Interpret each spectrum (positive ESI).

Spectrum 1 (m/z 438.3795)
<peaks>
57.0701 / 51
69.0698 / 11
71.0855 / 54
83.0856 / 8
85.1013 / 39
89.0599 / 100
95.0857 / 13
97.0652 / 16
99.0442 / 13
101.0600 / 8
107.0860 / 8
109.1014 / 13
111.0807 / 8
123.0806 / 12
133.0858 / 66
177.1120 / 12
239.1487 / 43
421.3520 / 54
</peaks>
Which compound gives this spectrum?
C23H52NO6+; most likely C23H48O6 as [M+NH4]+. No structure assigned. Likely class: Organooxygen compounds. (p = 0.96). tR 10.2 min.
Ranked candidates for C23H48O6 [M+NH4]+: 0.29 2-[2-[2-[2-(2-tridecoxyethoxy)ethoxy]ethoxy]ethoxy]ethanol, CCCCCCCCCCCCCOCCOCCOCCOCCOCCO; 0.71 not listed
Peak assignments: 421.3520 C23H49O6+ (loss of NH3); 239.1487 C10H23O6+ (loss of C13H29N); 111.0807 C7H11O+; 109.1014 C8H13+; 107.0860 C8H11+; 101.0600 C5H9O2+; 99.0442 C5H7O2+; 97.0652 C6H9O+; 95.0857 C7H11+; 85.1013 C6H13+; 83.0856 C6H11+; 71.0855 C5H11+; 69.0698 C5H9+; 57.0701 C4H9+

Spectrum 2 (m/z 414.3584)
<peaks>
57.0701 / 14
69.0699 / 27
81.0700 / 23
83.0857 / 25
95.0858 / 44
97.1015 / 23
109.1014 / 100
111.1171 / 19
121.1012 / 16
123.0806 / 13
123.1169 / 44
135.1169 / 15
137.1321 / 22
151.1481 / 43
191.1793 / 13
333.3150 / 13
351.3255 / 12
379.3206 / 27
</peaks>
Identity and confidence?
The ion is C24H48NO4+. (p = 1.00). tR 10.3 min.
Peak assignments: 379.3206 C24H43O3+ (loss of H2O + NH3); 351.3255 C23H43O2+ (loss of CH5NO2); 333.3150 C23H41O+ (loss of CH7NO3); 191.1793 C14H23+; 151.1481 C11H19+; 137.1321 C10H17+; 135.1169 C10H15+; 123.1169 C9H15+; 111.1171 C8H15+; 109.1014 C8H13+; 97.1015 C7H13+; 95.0858 C7H11+; 83.0857 C6H11+; 81.0700 C6H9+; 69.0699 C5H9+; 57.0701 C4H9+

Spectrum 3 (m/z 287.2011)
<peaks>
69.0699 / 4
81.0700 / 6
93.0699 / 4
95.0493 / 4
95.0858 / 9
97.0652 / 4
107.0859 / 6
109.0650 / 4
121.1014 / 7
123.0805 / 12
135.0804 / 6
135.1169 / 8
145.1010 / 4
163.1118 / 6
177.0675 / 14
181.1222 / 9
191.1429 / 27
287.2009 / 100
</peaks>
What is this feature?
The ion is C19H27O2+. May be an in-source fragment. (p = 1.00). tR 10.3 min.
Peak assignments: 287.2009 C19H27O2+ precursor; 191.1429 C13H19O+ (loss of C6H8O); 181.1222 C11H17O2+ (loss of C8H10); 163.1118 C11H15O+ (loss of C8H12O); 145.1010 C11H13+ (loss of C8H14O2); 135.1169 C10H15+ (loss of C9H12O2); 135.0804 C9H11O+ (loss of C10H16O); 109.0650 C7H9O+ (loss of C12H18O); 107.0859 C8H11+ (loss of C11H16O2); 97.0652 C6H9O+ (loss of C13H18O); 95.0858 C7H11+ (loss of C12H16O2); 95.0493 C6H7O+ (loss of C13H20O); 93.0699 C7H9+ (loss of C12H18O2); 81.0700 C6H9+; 69.0699 C5H9+

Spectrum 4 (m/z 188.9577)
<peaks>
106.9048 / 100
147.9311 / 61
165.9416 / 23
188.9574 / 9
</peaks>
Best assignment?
Unassigned. tR 10.3 min.

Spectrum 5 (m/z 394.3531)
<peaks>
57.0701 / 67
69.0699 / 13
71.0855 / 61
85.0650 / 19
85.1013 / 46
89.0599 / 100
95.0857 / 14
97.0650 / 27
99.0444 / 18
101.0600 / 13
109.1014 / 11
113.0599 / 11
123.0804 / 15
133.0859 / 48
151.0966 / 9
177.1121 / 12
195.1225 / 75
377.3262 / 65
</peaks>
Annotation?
C21H48NO5+; most likely C21H44O5 as [M+NH4]+. No structure assigned. Likely class: Organooxygen compounds. (p = 0.94). tR 10.3 min.
Ranked candidates for C21H44O5 [M+NH4]+: 0.30 2-[2-[2-(2-tridecoxyethoxy)ethoxy]ethoxy]ethanol, CCCCCCCCCCCCCOCCOCCOCCOCCO; 0.05 2-[2-[2-[2-(11-methyldodecoxy)ethoxy]ethoxy]ethoxy]ethanol, CC(C)CCCCCCCCCCOCCOCCOCCOCCO; 0.65 not listed
Peak assignments: 377.3262 C21H45O5+ (loss of NH3); 195.1225 C8H19O5+ (loss of C13H29N); 151.0966 C6H15O4+; 113.0599 C6H9O2+; 109.1014 C8H13+; 101.0600 C5H9O2+; 99.0444 C5H7O2+; 97.0650 C6H9O+; 95.0857 C7H11+; 85.1013 C6H13+; 85.0650 C5H9O+; 71.0855 C5H11+; 69.0699 C5H9+; 57.0701 C4H9+

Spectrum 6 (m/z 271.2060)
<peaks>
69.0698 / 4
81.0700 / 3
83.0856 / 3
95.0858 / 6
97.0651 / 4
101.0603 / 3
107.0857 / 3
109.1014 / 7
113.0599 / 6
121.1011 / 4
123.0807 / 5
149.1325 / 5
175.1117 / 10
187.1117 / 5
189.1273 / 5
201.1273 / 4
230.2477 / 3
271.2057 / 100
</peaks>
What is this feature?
The ion is C19H27O+. (p = 0.96). tR 10.3 min.
Peak assignments: 271.2057 C19H27O+ precursor; 201.1273 C14H17O+ (loss of C5H10); 189.1273 C13H17O+ (loss of C6H10); 187.1117 C13H15O+ (loss of C6H12); 175.1117 C12H15O+ (loss of C7H12); 149.1325 C11H17+ (loss of C8H10O); 109.1014 C8H13+ (loss of C11H14O); 107.0857 C8H11+ (loss of C11H16O); 97.0651 C6H9O+ (loss of C13H18); 95.0858 C7H11+ (loss of C12H16O); 83.0856 C6H11+ (loss of C13H16O); 81.0700 C6H9+ (loss of C13H18O); 69.0698 C5H9+

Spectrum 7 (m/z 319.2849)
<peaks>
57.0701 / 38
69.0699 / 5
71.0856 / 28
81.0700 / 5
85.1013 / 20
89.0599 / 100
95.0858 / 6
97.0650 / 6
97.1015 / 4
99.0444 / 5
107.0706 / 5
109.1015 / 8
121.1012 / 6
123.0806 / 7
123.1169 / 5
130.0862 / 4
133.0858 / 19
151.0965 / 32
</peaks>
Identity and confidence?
Tentative: Triethylene Glycol Monododecyl Ether (C18H38O4, [M+H]+), CCCCCCCCCCCCOCCOCCOCCO, or a close isomer. Chain, branch and double-bond positions are not determined. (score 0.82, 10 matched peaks). tR 10.3 min.
Peak assignments: 151.0965 C6H15O4+ (loss of C12H24); 107.0706 C4H11O3+; 97.1015 C7H13+; 85.1013 C6H13+; 71.0856 C5H11+; 57.0701 C4H9+

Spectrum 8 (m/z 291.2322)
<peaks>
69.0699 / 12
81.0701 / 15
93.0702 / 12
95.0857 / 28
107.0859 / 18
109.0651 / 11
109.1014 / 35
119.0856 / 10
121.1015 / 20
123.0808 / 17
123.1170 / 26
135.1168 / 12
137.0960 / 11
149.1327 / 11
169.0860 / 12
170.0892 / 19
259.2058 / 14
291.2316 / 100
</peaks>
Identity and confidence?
The ion is C19H31O2+. (p = 1.00). tR 10.3 min.
Peak assignments: 291.2316 C19H31O2+ precursor; 259.2058 C18H27O+ (loss of CH4O); 149.1327 C11H17+ (loss of C8H14O2); 137.0960 C9H13O+ (loss of C10H18O); 135.1168 C10H15+ (loss of C9H16O2); 123.1170 C9H15+ (loss of C10H16O2); 119.0856 C9H11+ (loss of C10H20O2); 109.1014 C8H13+ (loss of C11H18O2); 109.0651 C7H9O+ (loss of C12H22O); 107.0859 C8H11+ (loss of C11H20O2); 95.0857 C7H11+ (loss of C12H20O2); 93.0702 C7H9+ (loss of C12H22O2); 81.0701 C6H9+; 69.0699 C5H9+

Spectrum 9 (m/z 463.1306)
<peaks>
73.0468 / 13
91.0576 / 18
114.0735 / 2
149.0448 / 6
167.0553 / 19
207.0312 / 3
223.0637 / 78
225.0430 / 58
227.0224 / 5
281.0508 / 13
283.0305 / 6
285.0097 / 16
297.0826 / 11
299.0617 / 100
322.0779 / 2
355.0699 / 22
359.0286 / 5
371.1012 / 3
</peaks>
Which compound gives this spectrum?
C23H25F3N2O5S, [M+H-2H2O]+, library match (level 2). SMILES CC1CN(c2ccc(OC(F)(F)F)cc2)CC(C)N1S(=O)(=O)c1cccc2c1CC(C(=O)O)C2. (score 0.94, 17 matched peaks). tR 10.3 min.
Peak assignments: 355.0699 C19H10F3N2O2+ (loss of C4H12OS); 299.0617 C16H13NO3S+•; 91.0576 C4H11S+

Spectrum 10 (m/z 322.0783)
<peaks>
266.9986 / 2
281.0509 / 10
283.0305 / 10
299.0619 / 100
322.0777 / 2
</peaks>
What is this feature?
Unassigned. tR 10.4 min.

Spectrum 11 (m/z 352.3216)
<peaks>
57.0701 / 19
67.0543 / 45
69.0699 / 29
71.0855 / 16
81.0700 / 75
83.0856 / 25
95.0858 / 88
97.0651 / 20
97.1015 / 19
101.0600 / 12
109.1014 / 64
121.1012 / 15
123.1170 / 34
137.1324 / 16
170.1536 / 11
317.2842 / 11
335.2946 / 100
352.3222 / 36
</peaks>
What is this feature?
C22H42NO2+; most likely C22H38O2 as [M+NH4]+. No structure assigned. Likely class: Fatty Acyls. (p = 0.90). tR 10.4 min.
Peak assignments: 352.3222 C22H42NO2+ precursor; 335.2946 C22H39O2+ (loss of NH3); 317.2842 C22H37O+ (loss of H2O + NH3); 170.1536 C10H20NO+ (loss of C12H22O); 137.1324 C10H17+; 123.1170 C9H15+; 109.1014 C8H13+; 101.0600 C5H9O2+; 97.1015 C7H13+; 97.0651 C6H9O+; 95.0858 C7H11+; 83.0856 C6H11+; 81.0700 C6H9+; 71.0855 C5H11+; 69.0699 C5H9+; 67.0543 C5H7+; 57.0701 C4H9+

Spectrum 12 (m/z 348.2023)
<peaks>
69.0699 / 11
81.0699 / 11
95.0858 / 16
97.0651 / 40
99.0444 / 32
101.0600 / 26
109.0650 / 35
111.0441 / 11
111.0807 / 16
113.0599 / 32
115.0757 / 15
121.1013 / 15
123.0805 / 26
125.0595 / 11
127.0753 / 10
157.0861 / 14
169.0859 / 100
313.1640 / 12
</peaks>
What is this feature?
C16H30NO7+; most likely C16H26O7 as [M+NH4]+. No structure assigned. (p = 0.96). tR 10.4 min.
Peak assignments: 313.1640 C16H25O6+ (loss of H2O + NH3); 169.0859 C9H13O3+ (loss of C7H17NO4); 157.0861 C8H13O3+ (loss of C8H17NO4); 127.0753 C7H11O2+; 125.0595 C7H9O2+; 115.0757 C6H11O2+; 113.0599 C6H9O2+; 111.0807 C7H11O+; 111.0441 C6H7O2+; 109.0650 C7H9O+; 101.0600 C5H9O2+; 99.0444 C5H7O2+; 97.0651 C6H9O+; 95.0858 C7H11+; 81.0699 C6H9+; 69.0699 C5H9+

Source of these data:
Source given for the study: environmental samples
Acquired on: Q Exactive
Study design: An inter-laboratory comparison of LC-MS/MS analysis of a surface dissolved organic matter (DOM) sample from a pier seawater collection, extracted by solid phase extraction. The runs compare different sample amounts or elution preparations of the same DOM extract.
Setting: pier surface seawater
Material: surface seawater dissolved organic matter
Extract: solid phase extraction (PPL)
Method: positive mode, MS2 DDA, Q Exactive
Dataset: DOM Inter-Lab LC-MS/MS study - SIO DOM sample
